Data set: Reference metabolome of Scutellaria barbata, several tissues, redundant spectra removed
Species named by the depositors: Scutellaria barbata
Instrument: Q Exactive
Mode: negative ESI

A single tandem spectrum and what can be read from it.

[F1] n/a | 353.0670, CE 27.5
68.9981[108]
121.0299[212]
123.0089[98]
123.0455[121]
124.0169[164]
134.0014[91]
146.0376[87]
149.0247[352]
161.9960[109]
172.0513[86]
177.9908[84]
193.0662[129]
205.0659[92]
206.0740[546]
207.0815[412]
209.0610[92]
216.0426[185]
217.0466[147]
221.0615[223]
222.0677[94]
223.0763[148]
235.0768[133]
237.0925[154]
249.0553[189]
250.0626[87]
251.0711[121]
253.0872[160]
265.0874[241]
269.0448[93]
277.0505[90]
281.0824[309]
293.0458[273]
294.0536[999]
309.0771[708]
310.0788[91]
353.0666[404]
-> Composition C19H13O7-; not identified further.
Peak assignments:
  68.9981 C3HO2-
  121.0299 C7H5O2-
  123.0455 C7H7O2-
  124.0169 C6H4O3-•
  149.0247 C8H5O3-
  193.0662 C14H9O-
  205.0659 C15H9O-
  206.0740 C15H10O-•
  207.0815 C15H11O-
  209.0610 C14H9O2-
  216.0426 C12H8O4-•
  221.0615 C15H9O2-
  223.0763 C15H11O2-
  235.0768 C16H11O2-
  237.0925 C16H13O2-
  249.0553 C16H9O3-
  251.0711 C16H11O3-
  253.0872 C16H13O3-
  265.0874 C17H13O3-
  277.0505 C17H9O4-
  281.0824 C17H13O4-
  293.0458 C17H9O5-
  294.0536 C17H10O5-•
  309.0771 C18H13O5-
  353.0666 precursor
